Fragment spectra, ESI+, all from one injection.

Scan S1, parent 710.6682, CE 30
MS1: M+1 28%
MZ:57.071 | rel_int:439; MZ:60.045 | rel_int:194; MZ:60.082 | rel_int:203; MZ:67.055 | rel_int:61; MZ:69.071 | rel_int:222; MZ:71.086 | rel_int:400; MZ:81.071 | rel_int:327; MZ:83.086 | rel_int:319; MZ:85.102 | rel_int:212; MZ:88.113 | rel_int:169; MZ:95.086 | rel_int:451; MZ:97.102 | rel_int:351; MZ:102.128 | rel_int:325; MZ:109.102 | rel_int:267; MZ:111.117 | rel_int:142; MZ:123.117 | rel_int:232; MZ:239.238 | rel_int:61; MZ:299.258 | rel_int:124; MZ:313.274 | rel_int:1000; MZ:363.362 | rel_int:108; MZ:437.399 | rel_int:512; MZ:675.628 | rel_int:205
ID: Ion formula C44H88NO5+; adduct and structure open. Likely class: Glycerolipids. (p = 0.96). Retention 27.1 min.
Peak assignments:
- 675.628 C44H83O4+
- 437.399 C28H53O3+
- 363.362 C25H47O+
- 313.274 C19H37O3+
- 299.258 C18H35O3+
- 239.238 C16H31O+
- 123.117 C9H15+
- 111.117 C8H15+
- 109.102 C8H13+
- 97.102 C7H13+
- 95.086 C7H11+
- 85.102 C6H13+
- 83.086 C6H11+
- 81.071 C6H9+
- 71.086 C5H11+
- 69.071 C5H9+
- 67.055 C5H7+
- 57.071 C4H9+

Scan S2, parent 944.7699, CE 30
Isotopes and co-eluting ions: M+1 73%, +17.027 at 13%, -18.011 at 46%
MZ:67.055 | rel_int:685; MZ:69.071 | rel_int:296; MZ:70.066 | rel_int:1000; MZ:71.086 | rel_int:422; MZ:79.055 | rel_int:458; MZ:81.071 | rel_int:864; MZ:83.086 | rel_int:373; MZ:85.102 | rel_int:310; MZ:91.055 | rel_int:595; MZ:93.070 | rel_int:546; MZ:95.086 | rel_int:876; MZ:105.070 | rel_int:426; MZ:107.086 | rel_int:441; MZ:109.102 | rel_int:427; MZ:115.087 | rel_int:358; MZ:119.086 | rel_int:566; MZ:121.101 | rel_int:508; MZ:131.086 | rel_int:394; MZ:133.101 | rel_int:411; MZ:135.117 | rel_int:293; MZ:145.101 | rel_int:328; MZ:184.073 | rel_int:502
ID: Level 4: C61H102NO6+. Retention 27.1 min.
Peak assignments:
- 184.073 C9H12O4+•
- 145.101 C11H13+
- 135.117 C10H15+
- 133.101 C10H13+
- 131.086 C10H11+
- 121.101 C9H13+
- 119.086 C9H11+
- 109.102 C8H13+
- 107.086 C8H11+
- 105.070 C8H9+
- 95.086 C7H11+
- 93.070 C7H9+
- 91.055 C7H7+
- 85.102 C6H13+
- 83.086 C6H11+
- 81.071 C6H9+
- 79.055 C6H7+
- 71.086 C5H11+
- 70.066 C4H8N+
- 69.071 C5H9+
- 67.055 C5H7+

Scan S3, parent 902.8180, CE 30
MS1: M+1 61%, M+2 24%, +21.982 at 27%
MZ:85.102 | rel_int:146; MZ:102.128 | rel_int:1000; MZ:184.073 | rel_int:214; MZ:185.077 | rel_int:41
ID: Ion formula C57H108NO6+; adduct and structure open. Likely class: Glycerolipids. (p = 0.98). Retention 27.1 min.
Peak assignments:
- 184.073 C9H12O4+•
- 85.102 C6H13+

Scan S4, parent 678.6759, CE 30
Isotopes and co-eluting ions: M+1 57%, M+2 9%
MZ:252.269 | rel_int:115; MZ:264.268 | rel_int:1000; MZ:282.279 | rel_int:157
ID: Cer 18:1;O2/26:0, C44H87NO3, [M+H]+; ceramide by its class-specific fragments. Retention 27.1 min.
Peak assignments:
- 282.279 C18H36NO+
- 264.268 C18H34N+
- 252.269 C17H34N+

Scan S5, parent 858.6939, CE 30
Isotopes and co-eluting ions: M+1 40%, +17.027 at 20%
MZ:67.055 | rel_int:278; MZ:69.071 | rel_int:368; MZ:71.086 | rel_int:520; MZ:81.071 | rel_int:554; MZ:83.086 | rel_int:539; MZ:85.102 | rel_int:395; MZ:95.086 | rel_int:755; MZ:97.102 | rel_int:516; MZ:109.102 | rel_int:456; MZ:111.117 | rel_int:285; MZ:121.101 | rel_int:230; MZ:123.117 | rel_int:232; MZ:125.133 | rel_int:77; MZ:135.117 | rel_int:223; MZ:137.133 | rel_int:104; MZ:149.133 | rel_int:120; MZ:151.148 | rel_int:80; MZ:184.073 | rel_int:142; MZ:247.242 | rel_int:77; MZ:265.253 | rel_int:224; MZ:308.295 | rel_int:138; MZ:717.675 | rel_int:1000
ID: Ion formula C49H97NO8P+; adduct and structure open. Likely class: Glycerophospholipids. (p = 0.97). Retention 27.2 min.
Peak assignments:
- 717.675 C47H89O4+
- 308.295 C20H38NO+
- 265.253 C18H33O+
- 247.242 C18H31+
- 184.073 C5H15NO4P+
- 151.148 C11H19+
- 149.133 C11H17+
- 137.133 C10H17+
- 135.117 C10H15+
- 125.133 C9H17+
- 123.117 C9H15+
- 121.101 C9H13+
- 111.117 C8H15+
- 109.102 C8H13+
- 97.102 C7H13+
- 95.086 C7H11+
- 85.102 C6H13+
- 83.086 C6H11+
- 81.071 C6H9+
- 71.086 C5H11+
- 69.071 C5H9+
- 67.055 C5H7+

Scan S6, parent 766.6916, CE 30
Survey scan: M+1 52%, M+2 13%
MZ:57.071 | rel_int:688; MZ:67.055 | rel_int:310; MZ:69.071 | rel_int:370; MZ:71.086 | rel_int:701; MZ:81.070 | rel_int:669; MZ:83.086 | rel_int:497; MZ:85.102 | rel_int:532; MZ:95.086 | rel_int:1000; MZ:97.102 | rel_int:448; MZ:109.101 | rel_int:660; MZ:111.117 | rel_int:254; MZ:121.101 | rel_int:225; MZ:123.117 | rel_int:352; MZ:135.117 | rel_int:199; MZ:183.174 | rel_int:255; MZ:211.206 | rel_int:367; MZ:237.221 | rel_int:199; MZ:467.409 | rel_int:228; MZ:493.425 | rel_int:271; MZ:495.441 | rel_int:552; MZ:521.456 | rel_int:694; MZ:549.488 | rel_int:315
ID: Lipid: TG 44:1 (C47H88O6, [M+NH4]+). Retention 27.2 min.
Peak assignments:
- 549.488 C35H65O4+
- 521.456 C33H61O4+
- 495.441 C31H59O4+
- 493.425 C31H57O4+
- 467.409 C29H55O4+
- 237.221 C16H29O+
- 211.206 C14H27O+
- 183.174 C12H23O+
- 135.117 C10H15+
- 123.117 C9H15+
- 121.101 C9H13+
- 111.117 C8H15+
- 109.101 C8H13+
- 97.102 C7H13+
- 95.086 C7H11+
- 85.102 C6H13+
- 83.086 C6H11+
- 81.070 C6H9+
- 71.086 C5H11+
- 69.071 C5H9+
- 67.055 C5H7+
- 57.071 C4H9+

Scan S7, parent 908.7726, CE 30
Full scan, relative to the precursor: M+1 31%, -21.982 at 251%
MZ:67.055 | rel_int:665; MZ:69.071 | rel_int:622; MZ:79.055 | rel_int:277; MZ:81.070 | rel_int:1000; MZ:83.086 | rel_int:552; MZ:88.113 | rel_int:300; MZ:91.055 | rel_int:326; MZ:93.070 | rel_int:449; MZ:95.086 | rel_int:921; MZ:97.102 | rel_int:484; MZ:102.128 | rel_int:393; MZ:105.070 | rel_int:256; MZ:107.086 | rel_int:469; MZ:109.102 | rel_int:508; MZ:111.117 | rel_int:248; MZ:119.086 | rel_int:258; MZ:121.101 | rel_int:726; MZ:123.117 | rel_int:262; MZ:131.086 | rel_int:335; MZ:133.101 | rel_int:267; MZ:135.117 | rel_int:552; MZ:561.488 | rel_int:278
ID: Ion formula C58H102NO6+; adduct and structure open. Likely class: Glycerolipids. (p = 1.00). Retention 27.3 min.
Peak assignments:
- 561.488 C36H65O4+
- 135.117 C10H15+
- 133.101 C10H13+
- 131.086 C10H11+
- 123.117 C9H15+
- 121.101 C9H13+
- 119.086 C9H11+
- 111.117 C8H15+
- 109.102 C8H13+
- 107.086 C8H11+
- 105.070 C8H9+
- 97.102 C7H13+
- 95.086 C7H11+
- 93.070 C7H9+
- 91.055 C7H7+
- 83.086 C6H11+
- 81.070 C6H9+
- 79.055 C6H7+
- 69.071 C5H9+
- 67.055 C5H7+

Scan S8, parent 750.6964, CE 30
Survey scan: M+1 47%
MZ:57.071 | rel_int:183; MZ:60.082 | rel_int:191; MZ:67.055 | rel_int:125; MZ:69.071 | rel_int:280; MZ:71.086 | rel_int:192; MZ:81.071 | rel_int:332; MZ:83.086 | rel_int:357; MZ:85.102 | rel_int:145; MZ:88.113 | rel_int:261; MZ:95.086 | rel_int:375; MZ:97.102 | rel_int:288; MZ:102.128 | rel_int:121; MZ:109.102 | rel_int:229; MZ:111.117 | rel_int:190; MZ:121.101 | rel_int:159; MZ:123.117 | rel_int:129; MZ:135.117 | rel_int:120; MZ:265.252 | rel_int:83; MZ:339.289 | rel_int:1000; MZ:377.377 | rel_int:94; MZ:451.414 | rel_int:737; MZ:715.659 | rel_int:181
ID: Ion formula C47H92NO5+; adduct and structure open. Likely class: Glycerolipids. (p = 1.00). Retention 27.3 min.
Peak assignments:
- 715.659 C47H87O4+
- 451.414 C29H55O3+
- 377.377 C26H49O+
- 339.289 C21H39O3+
- 265.252 C18H33O+
- 135.117 C10H15+
- 123.117 C9H15+
- 121.101 C9H13+
- 111.117 C8H15+
- 109.102 C8H13+
- 97.102 C7H13+
- 95.086 C7H11+
- 85.102 C6H13+
- 83.086 C6H11+
- 81.071 C6H9+
- 71.086 C5H11+
- 69.071 C5H9+
- 67.055 C5H7+
- 57.071 C4H9+

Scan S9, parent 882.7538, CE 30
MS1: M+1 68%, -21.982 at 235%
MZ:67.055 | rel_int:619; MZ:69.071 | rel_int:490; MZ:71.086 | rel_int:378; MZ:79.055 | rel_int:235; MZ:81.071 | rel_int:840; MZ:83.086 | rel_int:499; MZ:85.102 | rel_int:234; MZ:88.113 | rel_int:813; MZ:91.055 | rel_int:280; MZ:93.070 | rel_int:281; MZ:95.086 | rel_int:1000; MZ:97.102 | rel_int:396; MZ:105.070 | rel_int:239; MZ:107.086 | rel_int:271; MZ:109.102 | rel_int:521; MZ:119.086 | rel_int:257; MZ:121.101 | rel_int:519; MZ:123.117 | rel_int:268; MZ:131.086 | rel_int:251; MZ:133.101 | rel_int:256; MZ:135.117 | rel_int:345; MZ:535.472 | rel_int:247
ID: Ion formula C56H100NO6+; adduct and structure open. Likely class: Glycerolipids. (p = 0.99). Retention 27.3 min.
Peak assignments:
- 535.472 C34H63O4+
- 135.117 C10H15+
- 133.101 C10H13+
- 131.086 C10H11+
- 123.117 C9H15+
- 121.101 C9H13+
- 119.086 C9H11+
- 109.102 C8H13+
- 107.086 C8H11+
- 105.070 C8H9+
- 97.102 C7H13+
- 95.086 C7H11+
- 93.070 C7H9+
- 91.055 C7H7+
- 85.102 C6H13+
- 83.086 C6H11+
- 81.071 C6H9+
- 79.055 C6H7+
- 71.086 C5H11+
- 69.071 C5H9+
- 67.055 C5H7+

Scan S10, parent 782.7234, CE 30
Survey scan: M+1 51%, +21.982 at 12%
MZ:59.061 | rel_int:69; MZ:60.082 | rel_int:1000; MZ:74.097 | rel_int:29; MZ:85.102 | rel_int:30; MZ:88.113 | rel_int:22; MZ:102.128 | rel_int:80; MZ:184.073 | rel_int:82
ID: Ion formula C48H96NO6+; adduct and structure open. (p = 0.97). Retention 27.3 min.

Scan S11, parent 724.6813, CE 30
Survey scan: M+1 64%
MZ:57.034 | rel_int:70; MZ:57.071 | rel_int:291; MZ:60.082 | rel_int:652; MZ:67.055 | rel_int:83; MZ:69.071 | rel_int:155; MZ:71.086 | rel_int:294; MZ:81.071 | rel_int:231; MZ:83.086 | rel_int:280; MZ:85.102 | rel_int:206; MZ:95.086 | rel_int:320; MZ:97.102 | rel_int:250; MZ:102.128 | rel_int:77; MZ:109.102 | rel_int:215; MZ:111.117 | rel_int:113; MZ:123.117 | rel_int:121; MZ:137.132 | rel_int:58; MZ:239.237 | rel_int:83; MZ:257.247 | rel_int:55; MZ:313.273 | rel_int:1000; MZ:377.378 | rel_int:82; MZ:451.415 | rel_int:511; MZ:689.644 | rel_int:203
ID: Ion formula C45H90NO5+; adduct and structure open. (p = 1.00). Retention 27.4 min.
Peak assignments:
- 689.644 C45H85O4+
- 451.415 C29H55O3+
- 377.378 C26H49O+
- 313.273 C19H37O3+
- 257.247 C16H33O2+
- 239.237 C16H31O+
- 137.132 C10H17+
- 123.117 C9H15+
- 111.117 C8H15+
- 109.102 C8H13+
- 97.102 C7H13+
- 95.086 C7H11+
- 85.102 C6H13+
- 83.086 C6H11+
- 81.071 C6H9+
- 71.086 C5H11+
- 69.071 C5H9+
- 67.055 C5H7+
- 57.071 C4H9+
- 57.034 C3H5O+

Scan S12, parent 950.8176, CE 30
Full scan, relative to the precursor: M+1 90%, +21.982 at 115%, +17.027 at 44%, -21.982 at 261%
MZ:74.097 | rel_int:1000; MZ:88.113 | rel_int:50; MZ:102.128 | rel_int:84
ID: Ion formula C61H108NO6+; adduct and structure open. Likely class: Glycerolipids. (p = 0.96). Retention 27.4 min.

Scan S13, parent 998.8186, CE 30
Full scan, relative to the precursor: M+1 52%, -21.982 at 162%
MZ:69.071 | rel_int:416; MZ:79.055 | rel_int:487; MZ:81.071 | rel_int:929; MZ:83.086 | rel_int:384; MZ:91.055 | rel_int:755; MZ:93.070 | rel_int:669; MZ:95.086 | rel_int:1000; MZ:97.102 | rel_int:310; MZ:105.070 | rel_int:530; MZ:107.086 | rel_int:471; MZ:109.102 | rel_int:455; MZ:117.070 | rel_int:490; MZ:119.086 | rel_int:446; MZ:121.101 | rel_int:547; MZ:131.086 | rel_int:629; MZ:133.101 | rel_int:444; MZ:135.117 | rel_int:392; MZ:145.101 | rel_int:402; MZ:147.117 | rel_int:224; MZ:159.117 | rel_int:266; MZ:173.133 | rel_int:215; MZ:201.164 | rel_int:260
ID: Tentative composition C65H108NO6+. Retention 27.4 min.
Peak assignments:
- 201.164 C15H21+
- 173.133 C13H17+
- 159.117 C12H15+
- 147.117 C11H15+
- 145.101 C11H13+
- 135.117 C10H15+
- 133.101 C10H13+
- 131.086 C10H11+
- 121.101 C9H13+
- 119.086 C9H11+
- 117.070 C9H9+
- 109.102 C8H13+
- 107.086 C8H11+
- 105.070 C8H9+
- 97.102 C7H13+
- 95.086 C7H11+
- 93.070 C7H9+
- 91.055 C7H7+
- 83.086 C6H11+
- 81.071 C6H9+
- 79.055 C6H7+
- 69.071 C5H9+

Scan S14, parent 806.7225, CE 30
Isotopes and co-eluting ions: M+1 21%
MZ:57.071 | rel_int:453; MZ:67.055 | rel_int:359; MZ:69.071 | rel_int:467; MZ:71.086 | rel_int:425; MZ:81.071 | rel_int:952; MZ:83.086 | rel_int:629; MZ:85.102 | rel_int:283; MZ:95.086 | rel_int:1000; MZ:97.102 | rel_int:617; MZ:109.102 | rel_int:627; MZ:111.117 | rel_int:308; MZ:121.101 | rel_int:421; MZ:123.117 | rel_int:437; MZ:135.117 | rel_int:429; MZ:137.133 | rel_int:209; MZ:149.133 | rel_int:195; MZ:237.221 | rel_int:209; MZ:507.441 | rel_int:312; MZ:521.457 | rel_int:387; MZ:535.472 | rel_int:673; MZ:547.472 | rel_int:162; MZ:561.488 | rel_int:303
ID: Ion formula C50H96NO6+; adduct and structure open. Likely class: Glycerolipids. (p = 1.00). Retention 27.4 min.
Peak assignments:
- 561.488 C36H65O4+
- 547.472 C35H63O4+
- 535.472 C34H63O4+
- 521.457 C33H61O4+
- 507.441 C32H59O4+
- 237.221 C16H29O+
- 149.133 C11H17+
- 137.133 C10H17+
- 135.117 C10H15+
- 123.117 C9H15+
- 121.101 C9H13+
- 111.117 C8H15+
- 109.102 C8H13+
- 97.102 C7H13+
- 95.086 C7H11+
- 85.102 C6H13+
- 83.086 C6H11+
- 81.071 C6H9+
- 71.086 C5H11+
- 69.071 C5H9+
- 67.055 C5H7+
- 57.071 C4H9+

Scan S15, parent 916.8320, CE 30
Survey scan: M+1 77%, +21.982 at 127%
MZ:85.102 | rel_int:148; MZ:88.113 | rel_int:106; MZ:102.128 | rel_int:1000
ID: Ion formula C58H110NO6+; adduct and structure open. (p = 0.91). Retention 27.5 min.
Peak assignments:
- 85.102 C6H13+

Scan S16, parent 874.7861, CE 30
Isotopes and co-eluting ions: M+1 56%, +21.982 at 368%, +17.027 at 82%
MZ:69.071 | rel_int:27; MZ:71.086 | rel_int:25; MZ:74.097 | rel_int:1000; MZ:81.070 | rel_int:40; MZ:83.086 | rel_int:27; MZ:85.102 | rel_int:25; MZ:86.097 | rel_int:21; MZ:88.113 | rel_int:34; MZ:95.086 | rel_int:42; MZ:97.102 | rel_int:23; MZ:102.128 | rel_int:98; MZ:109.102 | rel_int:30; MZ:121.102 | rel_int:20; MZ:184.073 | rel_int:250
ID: Ion formula C55H104NO6+; adduct and structure open. (p = 0.98). Retention 27.5 min.
Peak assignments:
- 184.073 C9H12O4+•
- 95.086 C7H11+
- 81.070 C6H9+

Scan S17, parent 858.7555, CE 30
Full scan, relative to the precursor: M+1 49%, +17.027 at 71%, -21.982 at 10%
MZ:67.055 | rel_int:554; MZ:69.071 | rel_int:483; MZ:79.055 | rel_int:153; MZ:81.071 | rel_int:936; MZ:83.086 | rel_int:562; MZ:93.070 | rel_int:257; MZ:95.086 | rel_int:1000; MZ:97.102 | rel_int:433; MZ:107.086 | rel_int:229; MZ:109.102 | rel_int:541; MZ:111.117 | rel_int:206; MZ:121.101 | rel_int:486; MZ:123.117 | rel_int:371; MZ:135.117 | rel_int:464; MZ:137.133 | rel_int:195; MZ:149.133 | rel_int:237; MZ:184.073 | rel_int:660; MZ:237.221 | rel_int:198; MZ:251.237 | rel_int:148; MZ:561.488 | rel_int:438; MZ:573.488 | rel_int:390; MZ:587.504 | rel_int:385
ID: Formula only (level 4): ion C54H100NO6+; adduct uncertain. Retention 27.5 min.
Peak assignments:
- 587.504 C38H67O4+
- 573.488 C37H65O4+
- 561.488 C36H65O4+
- 251.237 C17H31O+
- 237.221 C16H29O+
- 184.073 C9H12O4+•
- 149.133 C11H17+
- 137.133 C10H17+
- 135.117 C10H15+
- 123.117 C9H15+
- 121.101 C9H13+
- 111.117 C8H15+
- 109.102 C8H13+
- 107.086 C8H11+
- 97.102 C7H13+
- 95.086 C7H11+
- 93.070 C7H9+
- 83.086 C6H11+
- 81.071 C6H9+
- 79.055 C6H7+
- 69.071 C5H9+
- 67.055 C5H7+

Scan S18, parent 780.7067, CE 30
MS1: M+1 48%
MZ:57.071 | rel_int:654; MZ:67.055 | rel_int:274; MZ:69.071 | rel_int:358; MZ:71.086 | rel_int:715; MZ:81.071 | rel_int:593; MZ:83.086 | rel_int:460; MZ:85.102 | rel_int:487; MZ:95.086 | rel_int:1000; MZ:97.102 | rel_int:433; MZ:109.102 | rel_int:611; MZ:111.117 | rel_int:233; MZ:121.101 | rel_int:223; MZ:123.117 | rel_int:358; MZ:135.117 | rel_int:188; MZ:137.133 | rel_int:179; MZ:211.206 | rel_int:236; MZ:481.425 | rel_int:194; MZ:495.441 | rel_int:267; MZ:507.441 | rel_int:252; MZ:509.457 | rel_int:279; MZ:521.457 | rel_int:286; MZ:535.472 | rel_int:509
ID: Lipid: TG 45:1 (C48H90O6, [M+NH4]+). Retention 27.5 min.
Peak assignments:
- 535.472 C34H63O4+
- 521.457 C33H61O4+
- 509.457 C32H61O4+
- 507.441 C32H59O4+
- 495.441 C31H59O4+
- 481.425 C30H57O4+
- 211.206 C14H27O+
- 137.133 C10H17+
- 135.117 C10H15+
- 123.117 C9H15+
- 121.101 C9H13+
- 111.117 C8H15+
- 109.102 C8H13+
- 97.102 C7H13+
- 95.086 C7H11+
- 85.102 C6H13+
- 83.086 C6H11+
- 81.071 C6H9+
- 71.086 C5H11+
- 69.071 C5H9+
- 67.055 C5H7+
- 57.071 C4H9+

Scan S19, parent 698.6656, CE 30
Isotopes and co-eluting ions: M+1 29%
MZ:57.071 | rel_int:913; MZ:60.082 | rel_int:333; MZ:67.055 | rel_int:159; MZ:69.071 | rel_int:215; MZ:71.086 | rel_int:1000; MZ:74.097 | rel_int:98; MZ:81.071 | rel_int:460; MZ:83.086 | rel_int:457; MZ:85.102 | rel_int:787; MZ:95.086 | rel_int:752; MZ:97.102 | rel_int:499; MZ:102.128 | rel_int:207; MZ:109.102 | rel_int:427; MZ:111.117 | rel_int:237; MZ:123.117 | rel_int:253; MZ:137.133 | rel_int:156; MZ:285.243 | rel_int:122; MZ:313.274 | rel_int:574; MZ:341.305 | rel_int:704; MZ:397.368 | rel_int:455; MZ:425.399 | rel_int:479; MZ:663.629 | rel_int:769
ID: Ion formula C43H88NO5+; adduct and structure open. (p = 1.00). Retention 27.5 min.
Peak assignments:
- 663.629 C43H83O4+
- 425.399 C27H53O3+
- 397.368 C25H49O3+
- 341.305 C21H41O3+
- 313.274 C19H37O3+
- 285.243 C17H33O3+
- 137.133 C10H17+
- 123.117 C9H15+
- 111.117 C8H15+
- 109.102 C8H13+
- 97.102 C7H13+
- 95.086 C7H11+
- 85.102 C6H13+
- 83.086 C6H11+
- 81.071 C6H9+
- 71.086 C5H11+
- 69.071 C5H9+
- 67.055 C5H7+
- 57.071 C4H9+

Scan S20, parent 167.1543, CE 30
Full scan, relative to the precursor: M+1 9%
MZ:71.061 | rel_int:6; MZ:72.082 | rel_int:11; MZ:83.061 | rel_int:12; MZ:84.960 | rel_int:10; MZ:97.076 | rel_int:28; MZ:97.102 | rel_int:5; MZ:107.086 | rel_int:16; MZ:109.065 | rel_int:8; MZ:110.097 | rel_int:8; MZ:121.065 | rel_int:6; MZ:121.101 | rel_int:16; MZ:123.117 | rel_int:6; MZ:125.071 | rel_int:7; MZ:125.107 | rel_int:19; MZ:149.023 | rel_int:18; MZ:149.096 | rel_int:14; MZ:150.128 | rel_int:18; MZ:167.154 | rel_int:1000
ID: Ion formula C10H19N2+; adduct and structure open. (p = 0.94). Retention 27.5 min.
Peak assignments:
- 167.154 C10H19N2+ precursor
- 150.128 C10H16N+
- 125.107 C7H13N2+
- 123.117 C9H15+
- 121.101 C9H13+
- 110.097 C7H12N+
- 107.086 C8H11+
- 97.102 C7H13+
- 97.076 C5H9N2+
- 83.061 C4H7N2+
- 72.082 C4H10N+
- 71.061 C3H7N2+

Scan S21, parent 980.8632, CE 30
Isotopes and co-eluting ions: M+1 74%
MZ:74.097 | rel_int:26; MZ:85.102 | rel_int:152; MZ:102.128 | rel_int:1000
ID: Ion formula C63H114NO6+; adduct and structure open. (p = 0.92). Retention 27.5 min.
Peak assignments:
- 85.102 C6H13+

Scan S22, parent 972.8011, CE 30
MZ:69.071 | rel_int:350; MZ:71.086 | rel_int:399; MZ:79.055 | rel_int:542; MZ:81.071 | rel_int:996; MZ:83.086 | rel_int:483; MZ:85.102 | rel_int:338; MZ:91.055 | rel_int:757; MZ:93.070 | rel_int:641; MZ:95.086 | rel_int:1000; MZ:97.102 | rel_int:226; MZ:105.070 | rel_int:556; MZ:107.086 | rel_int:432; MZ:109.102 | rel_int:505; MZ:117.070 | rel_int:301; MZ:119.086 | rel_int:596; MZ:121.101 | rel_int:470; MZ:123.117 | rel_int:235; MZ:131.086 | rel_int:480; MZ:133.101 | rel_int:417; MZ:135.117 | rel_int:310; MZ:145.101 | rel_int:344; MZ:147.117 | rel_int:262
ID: Ion formula C63H106NO6+; adduct and structure open. Likely class: Glycerolipids. (p = 1.00). Retention 27.5 min.
Peak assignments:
- 147.117 C11H15+
- 145.101 C11H13+
- 135.117 C10H15+
- 133.101 C10H13+
- 131.086 C10H11+
- 123.117 C9H15+
- 121.101 C9H13+
- 119.086 C9H11+
- 117.070 C9H9+
- 109.102 C8H13+
- 107.086 C8H11+
- 105.070 C8H9+
- 97.102 C7H13+
- 95.086 C7H11+
- 93.070 C7H9+
- 91.055 C7H7+
- 85.102 C6H13+
- 83.086 C6H11+
- 81.071 C6H9+
- 79.055 C6H7+
- 71.086 C5H11+
- 69.071 C5H9+

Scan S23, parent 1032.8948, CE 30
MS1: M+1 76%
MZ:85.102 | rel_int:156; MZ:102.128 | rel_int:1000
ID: Ion formula C67H118NO6+; adduct and structure open. Likely class: Glycerolipids. (p = 0.92). Retention 27.5 min.
Peak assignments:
- 85.102 C6H13+

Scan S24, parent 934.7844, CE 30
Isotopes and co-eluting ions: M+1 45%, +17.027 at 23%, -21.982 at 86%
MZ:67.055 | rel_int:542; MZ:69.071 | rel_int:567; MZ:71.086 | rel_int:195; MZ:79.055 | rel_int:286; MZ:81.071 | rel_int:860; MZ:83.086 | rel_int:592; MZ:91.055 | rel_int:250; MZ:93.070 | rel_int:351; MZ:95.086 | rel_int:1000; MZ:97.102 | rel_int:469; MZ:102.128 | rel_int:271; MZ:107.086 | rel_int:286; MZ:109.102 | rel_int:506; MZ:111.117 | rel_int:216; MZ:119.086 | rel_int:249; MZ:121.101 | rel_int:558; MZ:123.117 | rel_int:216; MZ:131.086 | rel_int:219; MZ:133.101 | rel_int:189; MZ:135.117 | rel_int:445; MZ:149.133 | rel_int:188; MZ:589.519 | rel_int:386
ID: Ion formula C60H104NO6+; adduct and structure open. Likely class: Glycerolipids. (p = 0.98). Retention 27.5 min.
Peak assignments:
- 589.519 C38H69O4+
- 149.133 C11H17+
- 135.117 C10H15+
- 133.101 C10H13+
- 131.086 C10H11+
- 123.117 C9H15+
- 121.101 C9H13+
- 119.086 C9H11+
- 111.117 C8H15+
- 109.102 C8H13+
- 107.086 C8H11+
- 97.102 C7H13+
- 95.086 C7H11+
- 93.070 C7H9+
- 91.055 C7H7+
- 83.086 C6H11+
- 81.071 C6H9+
- 79.055 C6H7+
- 71.086 C5H11+
- 69.071 C5H9+
- 67.055 C5H7+

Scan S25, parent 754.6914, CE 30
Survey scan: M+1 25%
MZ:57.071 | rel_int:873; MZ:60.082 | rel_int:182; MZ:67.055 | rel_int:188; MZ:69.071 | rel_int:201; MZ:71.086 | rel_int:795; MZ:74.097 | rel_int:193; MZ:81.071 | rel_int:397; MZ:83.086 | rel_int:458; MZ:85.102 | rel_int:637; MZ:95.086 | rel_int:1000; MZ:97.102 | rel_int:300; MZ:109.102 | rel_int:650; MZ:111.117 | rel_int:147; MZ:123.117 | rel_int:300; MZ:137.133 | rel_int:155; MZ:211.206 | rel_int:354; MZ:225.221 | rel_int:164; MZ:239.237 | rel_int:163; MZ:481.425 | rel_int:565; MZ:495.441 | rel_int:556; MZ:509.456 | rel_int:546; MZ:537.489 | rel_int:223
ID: Ion formula C46H92NO6+; adduct and structure open. Likely class: Glycerolipids. (p = 0.99). Retention 27.6 min.
Peak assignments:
- 537.489 C34H65O4+
- 509.456 C32H61O4+
- 495.441 C31H59O4+
- 481.425 C30H57O4+
- 239.237 C16H31O+
- 225.221 C15H29O+
- 211.206 C14H27O+
- 137.133 C10H17+
- 123.117 C9H15+
- 111.117 C8H15+
- 109.102 C8H13+
- 97.102 C7H13+
- 95.086 C7H11+
- 85.102 C6H13+
- 83.086 C6H11+
- 81.071 C6H9+
- 71.086 C5H11+
- 69.071 C5H9+
- 67.055 C5H7+
- 57.071 C4H9+

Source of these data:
Sample origin: Homo sapiens
Acquired on: Thermo Q Exactive Orbitrap
Extract: methanol/MTBE/water lipid extraction (upper MTBE phase)
Strain: MiaPaCa-2
Material: pancreatic cancer cells
Run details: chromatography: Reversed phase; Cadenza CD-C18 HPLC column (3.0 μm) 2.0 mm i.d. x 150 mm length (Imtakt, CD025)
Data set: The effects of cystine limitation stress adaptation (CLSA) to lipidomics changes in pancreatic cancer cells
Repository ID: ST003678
